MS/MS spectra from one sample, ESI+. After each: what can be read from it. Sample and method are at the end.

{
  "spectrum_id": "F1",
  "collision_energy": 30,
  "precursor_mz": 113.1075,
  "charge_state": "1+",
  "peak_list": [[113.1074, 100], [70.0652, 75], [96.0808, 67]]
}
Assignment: Ion formula C6H13N2+; adduct and structure open. Estimated probability 1.00. Retention 707 s.
Fragment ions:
m/z 70.0652 C4H8N+ (loss of C2H5N)
m/z 96.0808 C6H10N+ (loss of NH3)
m/z 113.1074 precursor
Ranked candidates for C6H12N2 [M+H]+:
2,4,5-trimethyl-2,3-dihydro-1H-imidazole, CC1=C(C)NC(C)N1 (0.06)
5,6-dimethyl-1,2,3,6-tetrahydropyrazine, CC1=NCCNC1C (0.06)
1,2,3,6,7,8-hexahydro-1,4-diazocine, C1=NCCNCCC1 (0.06)
1-[(2R)-pyrrolidin-2-yl]ethanimine, CC(=N)C1CCCN1 (0.03)
something else (0.79)

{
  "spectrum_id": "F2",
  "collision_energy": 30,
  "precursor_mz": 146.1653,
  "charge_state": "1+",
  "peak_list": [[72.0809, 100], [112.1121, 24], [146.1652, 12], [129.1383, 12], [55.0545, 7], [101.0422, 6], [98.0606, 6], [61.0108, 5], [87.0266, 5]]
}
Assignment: [M+H]+ of spermidine (C7H19N3); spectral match. NCCCCNCCCN. Retention 706 s.
Fragment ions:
m/z 55.0545 C4H7+ (loss of C3H13N3)
m/z 72.0809 C4H10N+ (piece *CCCCN)
m/z 129.1383 C7H17N2+ (loss of NH3)
m/z 146.1652 precursor

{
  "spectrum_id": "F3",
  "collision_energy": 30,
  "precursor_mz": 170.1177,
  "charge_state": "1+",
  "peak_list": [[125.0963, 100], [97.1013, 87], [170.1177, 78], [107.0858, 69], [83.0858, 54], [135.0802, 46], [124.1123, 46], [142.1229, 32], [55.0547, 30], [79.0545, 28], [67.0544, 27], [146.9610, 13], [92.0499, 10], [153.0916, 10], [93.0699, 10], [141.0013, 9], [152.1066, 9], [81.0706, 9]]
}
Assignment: Ion formula C9H16NO2+; adduct and structure open. Estimated probability 1.00. Retention 695 s.
Fragment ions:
m/z 55.0547 C4H7+ (loss of C5H9NO2)
m/z 67.0544 C5H7+ (loss of C4H9NO2)
m/z 79.0545 C6H7+ (loss of C3H9NO2)
m/z 81.0706 C6H9+ (loss of C3H7NO2)
m/z 83.0858 C6H11+ (loss of C3H5NO2)
m/z 92.0499 C6H6N+ (loss of C3H10O2)
m/z 93.0699 C7H9+ (loss of C2H7NO2)
m/z 97.1013 C7H13+ (loss of C2H3NO2)
m/z 107.0858 C8H11+ (loss of CH5NO2)
m/z 124.1123 C8H14N+ (loss of CH2O2)
m/z 125.0963 C8H13O+ (loss of CH3NO)
m/z 135.0802 C9H11O+ (loss of H2O + NH3)
m/z 142.1229 C8H16NO+ (loss of CO)
m/z 152.1066 C9H14NO+ (loss of H2O)
m/z 153.0916 C9H13O2+ (loss of NH3)
m/z 170.1177 precursor
Ranked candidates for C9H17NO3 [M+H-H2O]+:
9-amino-9-oxononanoic acid, NC(=O)CCCCCCCC(=O)O (0.10)
something else (0.90)

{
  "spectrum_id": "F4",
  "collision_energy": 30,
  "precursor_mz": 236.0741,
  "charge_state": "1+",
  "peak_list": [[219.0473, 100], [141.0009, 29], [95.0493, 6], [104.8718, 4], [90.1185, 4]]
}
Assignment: [M+NH4]+ of C12H10O2S: Diphenylsulfone, O=S(=O)(c1ccccc1)c1ccccc1. Likely class: Benzene and substituted derivatives. Estimated probability 0.95. Retention 704 s.
Fragment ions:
m/z 95.0493 C6H7O+ (loss of C6H7NOS)
m/z 141.0009 C6H5O2S+ (piece *S(=O)(=O)c1ccccc1)
m/z 219.0473 C12H11O2S+ (loss of NH3)
Ranked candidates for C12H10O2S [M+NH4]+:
Diphenylsulfone, O=S(=O)(c1ccccc1)c1ccccc1 (0.95)
something else (0.05)

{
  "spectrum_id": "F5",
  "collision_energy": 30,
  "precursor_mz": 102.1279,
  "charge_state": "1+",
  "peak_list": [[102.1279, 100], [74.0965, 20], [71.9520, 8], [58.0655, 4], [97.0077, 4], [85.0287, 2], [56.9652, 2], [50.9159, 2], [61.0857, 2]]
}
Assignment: Ion C6H16N+, likely [M+H]+ of C6H15N; structure open. Likely class: Organonitrogen compounds. Estimated probability 0.96. Retention 704 s.
Fragment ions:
m/z 58.0655 C3H8N+ (loss of C3H8)
m/z 74.0965 C4H12N+ (loss of C2H4)
m/z 102.1279 precursor
Ranked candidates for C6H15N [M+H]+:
Triethylamine, CCN(CC)CC (0.49)
hexylamine, CCCCCCN (0.15)
1,3-Dimethylbutylamine, CC(C)CC(C)N (0.06)
something else (0.30)

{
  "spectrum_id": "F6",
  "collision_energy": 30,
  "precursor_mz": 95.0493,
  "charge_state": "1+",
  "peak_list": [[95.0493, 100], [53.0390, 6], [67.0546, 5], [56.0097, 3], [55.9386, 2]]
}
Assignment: Ion formula C6H7O+; adduct and structure open. Estimated probability 1.00. Retention 694 s.
Fragment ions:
m/z 53.0390 C4H5+ (loss of C2H2O)
m/z 67.0546 C5H7+ (loss of CO)
m/z 95.0493 precursor
Ranked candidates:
Phenol, Oc1ccccc1 as [M+H]+ (0.34)
bicyclo[2.2.0]hex-5-en-2-one, O=C1CC2C=CC12 as [M+H]+ (0.09)
hex-3-en-5-yn-2-one, C#CC=CC(C)=O as [M+H]+ (0.05)
5-Methylfurfuryl alcohol, Cc1ccc(CO)o1 as [M+H-H2O]+ (0.05)
something else (0.47)

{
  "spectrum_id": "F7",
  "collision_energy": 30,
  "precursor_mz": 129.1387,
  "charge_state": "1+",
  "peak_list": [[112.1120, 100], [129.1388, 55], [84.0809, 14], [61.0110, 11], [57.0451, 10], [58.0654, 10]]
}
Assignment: Ion C7H17N2+, likely [M+H]+ of C7H16N2; structure open. Estimated probability 0.92. Retention 698 s.
Fragment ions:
m/z 57.0451 C2H5N2+ (loss of C5H12)
m/z 58.0654 C3H8N+ (loss of C4H9N)
m/z 84.0809 C5H10N+ (loss of C2H7N)
m/z 112.1120 C7H14N+ (loss of NH3)
m/z 129.1388 precursor
Ranked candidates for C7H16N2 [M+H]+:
3-pyrrolidin-1-ylpropan-1-amine, NCCCN1CCCC1 (0.23)
something else (0.77)

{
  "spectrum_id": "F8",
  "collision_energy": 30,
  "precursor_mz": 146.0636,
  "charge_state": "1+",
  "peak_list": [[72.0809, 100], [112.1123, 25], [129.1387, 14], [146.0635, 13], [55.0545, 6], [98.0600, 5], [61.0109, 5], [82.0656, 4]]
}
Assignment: Ion C6H12NOS+, likely [M+H]+ of C6H11NOS; structure open. Estimated probability 0.90. Retention 707 s.
Fragment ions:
m/z 55.0545 C4H7+ (loss of C2H5NOS)
m/z 61.0109 C2H5S+ (loss of C4H7NO)
m/z 72.0809 C4H10N+ (loss of C2H2OS)
m/z 82.0656 C5H8N+ (loss of CH4OS)
m/z 98.0600 C5H8NO+ (loss of CH4S)
m/z 146.0635 precursor
Ranked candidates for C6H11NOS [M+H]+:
2-propan-2-yl-1,3-thiazolidin-4-one, CC(C)C1NC(=O)CS1 (0.12)
6,6-dimethylthiomorpholin-3-one, CC1(C)CNC(=O)CS1 (0.05)
2-propyl-1,3-thiazolidin-4-one, CCCC1NC(=O)CS1 (0.04)
something else (0.79)

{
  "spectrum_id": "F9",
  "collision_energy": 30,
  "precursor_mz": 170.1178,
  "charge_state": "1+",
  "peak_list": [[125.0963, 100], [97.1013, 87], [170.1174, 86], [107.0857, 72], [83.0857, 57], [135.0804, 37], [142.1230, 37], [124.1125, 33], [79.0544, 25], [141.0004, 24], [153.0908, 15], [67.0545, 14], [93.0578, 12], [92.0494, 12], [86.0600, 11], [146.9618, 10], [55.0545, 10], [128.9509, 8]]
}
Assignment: Ion formula C9H16NO2+; adduct and structure open. Estimated probability 1.00. Retention 698 s.
Fragment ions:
m/z 55.0545 C4H7+ (loss of C5H9NO2)
m/z 67.0545 C5H7+ (loss of C4H9NO2)
m/z 79.0544 C6H7+ (loss of C3H9NO2)
m/z 83.0857 C6H11+ (loss of C3H5NO2)
m/z 86.0600 C4H8NO+ (loss of C5H8O)
m/z 92.0494 C6H6N+ (loss of C3H10O2)
m/z 93.0578 C6H7N+•
m/z 97.1013 C7H13+ (loss of C2H3NO2)
m/z 107.0857 C8H11+ (loss of CH5NO2)
m/z 124.1125 C8H14N+ (loss of CH2O2)
m/z 125.0963 C8H13O+ (loss of CH3NO)
m/z 135.0804 C9H11O+ (loss of H2O + NH3)
m/z 142.1230 C8H16NO+ (loss of CO)
m/z 153.0908 C9H13O2+ (loss of NH3)
m/z 170.1174 precursor
Ranked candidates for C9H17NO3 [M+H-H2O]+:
9-amino-9-oxononanoic acid, NC(=O)CCCCCCCC(=O)O (0.10)
something else (0.90)

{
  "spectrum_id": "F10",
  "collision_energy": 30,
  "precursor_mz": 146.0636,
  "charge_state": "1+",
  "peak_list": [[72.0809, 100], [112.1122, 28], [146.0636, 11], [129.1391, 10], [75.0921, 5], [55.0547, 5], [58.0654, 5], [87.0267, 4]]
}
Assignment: Ion C6H12NOS+, likely [M+H]+ of C6H11NOS; structure open. Estimated probability 0.91. Retention 700 s.
Fragment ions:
m/z 55.0547 C4H7+ (loss of C2H5NOS)
m/z 58.0654 C3H8N+ (loss of C3H4OS)
m/z 72.0809 C4H10N+ (loss of C2H2OS)
m/z 87.0267 C4H7S+ (loss of C2H5NO)
m/z 146.0636 precursor
Ranked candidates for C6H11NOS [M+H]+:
2-propan-2-yl-1,3-thiazolidin-4-one, CC(C)C1NC(=O)CS1 (0.12)
6,6-dimethylthiomorpholin-3-one, CC1(C)CNC(=O)CS1 (0.05)
2-propyl-1,3-thiazolidin-4-one, CCCC1NC(=O)CS1 (0.04)
something else (0.79)

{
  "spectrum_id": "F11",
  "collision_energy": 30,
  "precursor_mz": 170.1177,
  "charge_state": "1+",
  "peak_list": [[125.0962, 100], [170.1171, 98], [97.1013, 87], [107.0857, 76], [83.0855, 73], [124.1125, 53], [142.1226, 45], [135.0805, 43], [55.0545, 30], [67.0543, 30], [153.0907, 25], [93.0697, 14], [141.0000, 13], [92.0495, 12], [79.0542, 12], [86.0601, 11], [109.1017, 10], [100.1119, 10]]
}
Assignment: Ion formula C9H16NO2+; adduct and structure open. Estimated probability 1.00. Retention 705 s.
Fragment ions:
m/z 55.0545 C4H7+ (loss of C5H9NO2)
m/z 67.0543 C5H7+ (loss of C4H9NO2)
m/z 79.0542 C6H7+ (loss of C3H9NO2)
m/z 83.0855 C6H11+ (loss of C3H5NO2)
m/z 86.0601 C4H8NO+ (loss of C5H8O)
m/z 92.0495 C6H6N+ (loss of C3H10O2)
m/z 93.0697 C7H9+ (loss of C2H7NO2)
m/z 97.1013 C7H13+ (loss of C2H3NO2)
m/z 100.1119 C6H14N+ (loss of C3H2O2)
m/z 107.0857 C8H11+ (loss of CH5NO2)
m/z 109.1017 C8H13+ (loss of CH3NO2)
m/z 124.1125 C8H14N+ (loss of CH2O2)
m/z 125.0962 C8H13O+ (loss of CH3NO)
m/z 135.0805 C9H11O+ (loss of H2O + NH3)
m/z 142.1226 C8H16NO+ (loss of CO)
m/z 153.0907 C9H13O2+ (loss of NH3)
m/z 170.1171 precursor

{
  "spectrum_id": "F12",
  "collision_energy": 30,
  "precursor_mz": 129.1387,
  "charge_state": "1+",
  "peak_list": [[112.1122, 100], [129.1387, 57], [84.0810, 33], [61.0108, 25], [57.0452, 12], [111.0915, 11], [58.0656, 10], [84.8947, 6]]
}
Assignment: Ion C7H17N2+, likely [M+H]+ of C7H16N2; structure open. Likely class: Organonitrogen compounds. Estimated probability 0.91. Retention 705 s.
Fragment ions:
m/z 57.0452 C2H5N2+ (loss of C5H12)
m/z 58.0656 C3H8N+ (loss of C4H9N)
m/z 84.0810 C5H10N+ (loss of C2H7N)
m/z 112.1122 C7H14N+ (loss of NH3)
m/z 129.1387 precursor
Ranked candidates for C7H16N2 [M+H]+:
3-pyrrolidin-1-ylpropan-1-amine, NCCCN1CCCC1 (0.23)
something else (0.77)

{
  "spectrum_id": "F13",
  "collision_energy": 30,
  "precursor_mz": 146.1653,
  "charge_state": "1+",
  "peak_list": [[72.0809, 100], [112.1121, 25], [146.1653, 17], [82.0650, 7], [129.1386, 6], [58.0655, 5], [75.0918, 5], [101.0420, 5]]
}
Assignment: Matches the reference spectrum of spermidine. Formula C7H19N3, ion [M+H]+, structure NCCCCNCCCN. Retention 696 s.
Fragment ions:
m/z 58.0655 C3H8N+ (loss of C4H12N2)
m/z 72.0809 C4H10N+ (piece *CCCCN)
m/z 75.0918 C3H11N2+ (loss of C4H9N)
m/z 129.1386 C7H17N2+ (loss of NH3)
m/z 146.1653 precursor

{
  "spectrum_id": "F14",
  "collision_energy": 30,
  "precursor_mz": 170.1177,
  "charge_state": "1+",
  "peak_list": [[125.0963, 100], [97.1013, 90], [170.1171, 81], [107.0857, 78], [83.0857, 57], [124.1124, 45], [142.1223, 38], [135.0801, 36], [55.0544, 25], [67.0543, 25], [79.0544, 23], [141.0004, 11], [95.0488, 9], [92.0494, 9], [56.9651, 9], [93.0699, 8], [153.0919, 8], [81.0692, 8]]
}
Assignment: Ion formula C9H16NO2+; adduct and structure open. Estimated probability 1.00. Retention 702 s.
Fragment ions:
m/z 55.0544 C4H7+ (loss of C5H9NO2)
m/z 67.0543 C5H7+ (loss of C4H9NO2)
m/z 79.0544 C6H7+ (loss of C3H9NO2)
m/z 81.0692 C6H9+ (loss of C3H7NO2)
m/z 83.0857 C6H11+ (loss of C3H5NO2)
m/z 92.0494 C6H6N+ (loss of C3H10O2)
m/z 93.0699 C7H9+ (loss of C2H7NO2)
m/z 95.0488 C6H7O+ (loss of C3H9NO)
m/z 97.1013 C7H13+ (loss of C2H3NO2)
m/z 107.0857 C8H11+ (loss of CH5NO2)
m/z 124.1124 C8H14N+ (loss of CH2O2)
m/z 125.0963 C8H13O+ (loss of CH3NO)
m/z 135.0801 C9H11O+ (loss of H2O + NH3)
m/z 142.1223 C8H16NO+ (loss of CO)
m/z 153.0919 C9H13O2+ (loss of NH3)
m/z 170.1171 precursor
Ranked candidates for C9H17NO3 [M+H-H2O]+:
9-amino-9-oxononanoic acid, NC(=O)CCCCCCCC(=O)O (0.10)
something else (0.90)

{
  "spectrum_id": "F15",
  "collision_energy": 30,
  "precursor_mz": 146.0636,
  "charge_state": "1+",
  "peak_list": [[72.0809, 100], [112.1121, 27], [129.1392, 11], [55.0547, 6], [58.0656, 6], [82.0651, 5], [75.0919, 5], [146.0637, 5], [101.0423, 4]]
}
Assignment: Ion C6H12NOS+, likely [M+H]+ of C6H11NOS; structure open. Estimated probability 0.91. Retention 693 s.
Fragment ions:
m/z 55.0547 C4H7+ (loss of C2H5NOS)
m/z 58.0656 C3H8N+ (loss of C3H4OS)
m/z 72.0809 C4H10N+ (loss of C2H2OS)
m/z 82.0651 C5H8N+ (loss of CH4OS)
m/z 101.0423 C5H9S+ (loss of CH3NO)
m/z 146.0637 precursor
Ranked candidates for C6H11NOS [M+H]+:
2-propan-2-yl-1,3-thiazolidin-4-one, CC(C)C1NC(=O)CS1 (0.12)
6,6-dimethylthiomorpholin-3-one, CC1(C)CNC(=O)CS1 (0.05)
2-propyl-1,3-thiazolidin-4-one, CCCC1NC(=O)CS1 (0.04)
something else (0.79)

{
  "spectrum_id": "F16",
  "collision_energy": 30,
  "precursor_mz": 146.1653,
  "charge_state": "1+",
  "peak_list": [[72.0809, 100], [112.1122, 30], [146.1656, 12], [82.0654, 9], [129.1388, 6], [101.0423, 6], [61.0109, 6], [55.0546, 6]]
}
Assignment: Putatively spermidine (C7H19N3, [M+H]+): NCCCCNCCCN. Retention 703 s.
Fragment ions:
m/z 55.0546 C4H7+ (loss of C3H13N3)
m/z 72.0809 C4H10N+ (piece *CCCCN)
m/z 129.1388 C7H17N2+ (loss of NH3)
m/z 146.1656 precursor

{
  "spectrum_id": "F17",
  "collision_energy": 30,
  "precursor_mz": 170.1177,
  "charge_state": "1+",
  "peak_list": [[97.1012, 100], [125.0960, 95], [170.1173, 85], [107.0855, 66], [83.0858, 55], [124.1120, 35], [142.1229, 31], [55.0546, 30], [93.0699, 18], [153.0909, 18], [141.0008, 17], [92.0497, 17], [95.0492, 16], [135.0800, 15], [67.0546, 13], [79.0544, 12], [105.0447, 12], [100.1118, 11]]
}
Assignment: Ion formula C9H16NO2+; adduct and structure open. Estimated probability 1.00. Retention 692 s.
Fragment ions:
m/z 55.0546 C4H7+ (loss of C5H9NO2)
m/z 67.0546 C5H7+ (loss of C4H9NO2)
m/z 79.0544 C6H7+ (loss of C3H9NO2)
m/z 83.0858 C6H11+ (loss of C3H5NO2)
m/z 92.0497 C6H6N+ (loss of C3H10O2)
m/z 93.0699 C7H9+ (loss of C2H7NO2)
m/z 95.0492 C6H7O+ (loss of C3H9NO)
m/z 97.1012 C7H13+ (loss of C2H3NO2)
m/z 100.1118 C6H14N+ (loss of C3H2O2)
m/z 107.0855 C8H11+ (loss of CH5NO2)
m/z 124.1120 C8H14N+ (loss of CH2O2)
m/z 125.0960 C8H13O+ (loss of CH3NO)
m/z 135.0800 C9H11O+ (loss of H2O + NH3)
m/z 142.1229 C8H16NO+ (loss of CO)
m/z 153.0909 C9H13O2+ (loss of NH3)
m/z 170.1173 precursor
Ranked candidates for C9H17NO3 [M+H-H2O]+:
9-amino-9-oxononanoic acid, NC(=O)CCCCCCCC(=O)O (0.10)
something else (0.90)

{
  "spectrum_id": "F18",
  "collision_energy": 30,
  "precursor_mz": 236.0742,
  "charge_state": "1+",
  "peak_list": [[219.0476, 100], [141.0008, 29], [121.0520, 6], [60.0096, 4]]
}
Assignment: Ion formula C12H14NO2S+; adduct and structure open. Estimated probability 1.00. Retention 693 s.
Fragment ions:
m/z 141.0008 C6H5O2S+ (loss of C6H9N)
m/z 219.0476 C12H11O2S+ (loss of NH3)

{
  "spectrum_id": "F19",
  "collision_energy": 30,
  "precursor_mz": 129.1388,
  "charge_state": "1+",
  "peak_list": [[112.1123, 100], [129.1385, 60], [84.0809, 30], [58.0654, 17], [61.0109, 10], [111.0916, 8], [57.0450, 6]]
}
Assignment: Ion C7H17N2+, likely [M+H]+ of C7H16N2; structure open. Likely class: Organonitrogen compounds. Estimated probability 0.92. Retention 694 s.
Fragment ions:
m/z 57.0450 C2H5N2+ (loss of C5H12)
m/z 58.0654 C3H8N+ (loss of C4H9N)
m/z 84.0809 C5H10N+ (loss of C2H7N)
m/z 112.1123 C7H14N+ (loss of NH3)
m/z 129.1385 precursor
Ranked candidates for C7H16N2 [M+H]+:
3-pyrrolidin-1-ylpropan-1-amine, NCCCN1CCCC1 (0.23)
something else (0.77)

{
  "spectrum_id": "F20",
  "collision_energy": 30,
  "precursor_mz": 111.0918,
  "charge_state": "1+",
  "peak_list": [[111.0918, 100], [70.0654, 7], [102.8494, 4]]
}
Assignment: Ion formula C6H11N2+; adduct and structure open. Possibly formed in the source. Estimated probability 0.96. Retention 692 s.
Fragment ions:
m/z 70.0654 C4H8N+ (loss of C2H3N)
m/z 111.0918 precursor

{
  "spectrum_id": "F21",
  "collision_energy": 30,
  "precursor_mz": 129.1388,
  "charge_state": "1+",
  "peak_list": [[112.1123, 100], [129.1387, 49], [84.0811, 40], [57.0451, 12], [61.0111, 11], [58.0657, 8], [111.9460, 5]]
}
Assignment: Ion formula C7H17N2+; adduct and structure open. Estimated probability 1.00. Retention 691 s.
Fragment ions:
m/z 57.0451 C2H5N2+ (loss of C5H12)
m/z 58.0657 C3H8N+ (loss of C4H9N)
m/z 84.0811 C5H10N+ (loss of C2H7N)
m/z 112.1123 C7H14N+ (loss of NH3)
m/z 129.1387 precursor

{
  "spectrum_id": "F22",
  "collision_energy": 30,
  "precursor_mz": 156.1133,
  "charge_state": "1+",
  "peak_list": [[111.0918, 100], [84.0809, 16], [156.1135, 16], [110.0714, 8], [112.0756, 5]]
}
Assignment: Ion C7H14N3O+, likely [M+H]+ of C7H13N3O; structure open. Estimated probability 0.72. Retention 704 s.
Fragment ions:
m/z 84.0809 C5H10N+ (loss of C2H4N2O)
m/z 110.0714 C5H8N3+ (loss of C2H6O)
m/z 111.0918 C6H11N2+ (loss of CH3NO)
m/z 112.0756 C6H10NO+ (loss of CH4N2)
m/z 156.1135 precursor

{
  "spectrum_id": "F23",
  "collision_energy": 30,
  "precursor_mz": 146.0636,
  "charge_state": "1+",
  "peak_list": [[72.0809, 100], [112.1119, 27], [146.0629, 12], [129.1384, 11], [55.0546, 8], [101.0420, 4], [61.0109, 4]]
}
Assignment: Ion C6H12NOS+, likely [M+H]+ of C6H11NOS; structure open. Estimated probability 0.90. Retention 697 s.
Fragment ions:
m/z 55.0546 C4H7+ (loss of C2H5NOS)
m/z 61.0109 C2H5S+ (loss of C4H7NO)
m/z 72.0809 C4H10N+ (loss of C2H2OS)
m/z 101.0420 C5H9S+ (loss of CH3NO)
m/z 146.0629 precursor
Ranked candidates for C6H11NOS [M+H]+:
2-propan-2-yl-1,3-thiazolidin-4-one, CC(C)C1NC(=O)CS1 (0.12)
6,6-dimethylthiomorpholin-3-one, CC1(C)CNC(=O)CS1 (0.05)
2-propyl-1,3-thiazolidin-4-one, CCCC1NC(=O)CS1 (0.04)
something else (0.79)

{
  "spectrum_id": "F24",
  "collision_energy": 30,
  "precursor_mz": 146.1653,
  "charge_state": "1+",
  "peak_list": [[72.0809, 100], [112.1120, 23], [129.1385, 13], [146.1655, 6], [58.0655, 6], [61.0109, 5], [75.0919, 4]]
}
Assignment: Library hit: spermidine; C7H19N3; [M+H]+; NCCCCNCCCN. Retention 700 s.
Fragment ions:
m/z 58.0655 C3H8N+ (loss of C4H12N2)
m/z 72.0809 C4H10N+ (piece *CCCCN)
m/z 75.0919 C3H11N2+ (loss of C4H9N)
m/z 129.1385 C7H17N2+ (loss of NH3)
m/z 146.1655 precursor

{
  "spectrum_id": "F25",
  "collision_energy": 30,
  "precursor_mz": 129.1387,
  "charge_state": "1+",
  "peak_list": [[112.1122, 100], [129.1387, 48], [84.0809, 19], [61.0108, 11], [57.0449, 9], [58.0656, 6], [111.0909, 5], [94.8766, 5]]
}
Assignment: Ion C7H17N2+, likely [M+H]+ of C7H16N2; structure open. Likely class: Organonitrogen compounds. Estimated probability 0.92. Retention 702 s.
Fragment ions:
m/z 57.0449 C2H5N2+ (loss of C5H12)
m/z 58.0656 C3H8N+ (loss of C4H9N)
m/z 84.0809 C5H10N+ (loss of C2H7N)
m/z 112.1122 C7H14N+ (loss of NH3)
m/z 129.1387 precursor
Ranked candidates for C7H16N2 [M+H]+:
3-pyrrolidin-1-ylpropan-1-amine, NCCCN1CCCC1 (0.23)
something else (0.77)

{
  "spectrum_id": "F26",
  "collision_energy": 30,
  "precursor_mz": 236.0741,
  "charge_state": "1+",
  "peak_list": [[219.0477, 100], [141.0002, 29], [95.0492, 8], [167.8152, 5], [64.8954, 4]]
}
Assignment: [M+NH4]+ of C12H10O2S: Diphenylsulfone, O=S(=O)(c1ccccc1)c1ccccc1. Estimated probability 0.95. Retention 697 s.
Fragment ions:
m/z 95.0492 C6H7O+ (loss of C6H7NOS)
m/z 141.0002 C6H5O2S+ (piece *S(=O)(=O)c1ccccc1)
m/z 219.0477 C12H11O2S+ (loss of NH3)
Ranked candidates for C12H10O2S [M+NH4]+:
Diphenylsulfone, O=S(=O)(c1ccccc1)c1ccccc1 (0.95)
something else (0.05)

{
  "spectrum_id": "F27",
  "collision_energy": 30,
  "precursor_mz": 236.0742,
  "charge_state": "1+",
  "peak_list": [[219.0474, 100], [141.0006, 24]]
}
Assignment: Ion formula C12H14NO2S+; adduct and structure open. Estimated probability 0.92. Retention 700 s.
Fragment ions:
m/z 141.0006 C6H5O2S+ (loss of C6H9N)
m/z 219.0474 C12H11O2S+ (loss of NH3)

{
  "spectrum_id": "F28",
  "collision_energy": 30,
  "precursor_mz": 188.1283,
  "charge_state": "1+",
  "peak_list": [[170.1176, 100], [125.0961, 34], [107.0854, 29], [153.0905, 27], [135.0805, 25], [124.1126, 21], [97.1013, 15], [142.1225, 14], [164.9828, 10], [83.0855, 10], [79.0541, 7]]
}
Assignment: Ion C9H18NO3+, likely [M+H]+ of C9H17NO3; structure open. Likely class: Fatty Acyls. Estimated probability 0.97. Retention 708 s.
Fragment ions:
m/z 79.0541 C6H7+ (loss of C3H11NO3)
m/z 83.0855 C6H11+ (loss of C3H7NO3)
m/z 97.1013 C7H13+ (loss of C2H5NO3)
m/z 107.0854 C8H11+ (loss of CH7NO3)
m/z 124.1126 C8H14N+ (loss of CH2O2 + H2O)
m/z 125.0961 C8H13O+ (loss of CH5NO2)
m/z 135.0805 C9H11O+ (loss of 2 H2O + NH3)
m/z 142.1225 C8H16NO+ (loss of CH2O2)
m/z 153.0905 C9H13O2+ (loss of H2O + NH3)
m/z 170.1176 C9H16NO2+ (loss of H2O)
Ranked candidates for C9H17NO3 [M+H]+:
9-amino-9-oxononanoic acid, NC(=O)CCCCCCCC(=O)O (0.32)
8-amino-7-oxononanoic acid, CC(N)C(=O)CCCCCC(=O)O (0.07)
8-amino-2-methyl-8-oxooctanoic acid, CC(CCCCCC(N)=O)C(=O)O (0.05)
something else (0.56)

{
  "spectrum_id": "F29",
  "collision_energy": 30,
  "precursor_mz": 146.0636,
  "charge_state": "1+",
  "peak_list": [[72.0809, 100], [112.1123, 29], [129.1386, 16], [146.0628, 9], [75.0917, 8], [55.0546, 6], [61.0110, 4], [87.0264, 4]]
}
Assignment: Ion C6H12NOS+, likely [M+H]+ of C6H11NOS; structure open. Estimated probability 0.91. Retention 690 s.
Fragment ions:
m/z 55.0546 C4H7+ (loss of C2H5NOS)
m/z 61.0110 C2H5S+ (loss of C4H7NO)
m/z 72.0809 C4H10N+ (loss of C2H2OS)
m/z 87.0264 C4H7S+ (loss of C2H5NO)
m/z 146.0628 precursor
Ranked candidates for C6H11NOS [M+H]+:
2-propan-2-yl-1,3-thiazolidin-4-one, CC(C)C1NC(=O)CS1 (0.12)
6,6-dimethylthiomorpholin-3-one, CC1(C)CNC(=O)CS1 (0.05)
2-propyl-1,3-thiazolidin-4-one, CCCC1NC(=O)CS1 (0.04)
something else (0.79)

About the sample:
Source: Arabidopsis thaliana
MS platform: Thermo Q Exactive HF hybrid Orbitrap
Method: HILIC amide, positive mode
Material: plant tissue
Study: Arabidopsis Nit1 knockout metabolomics
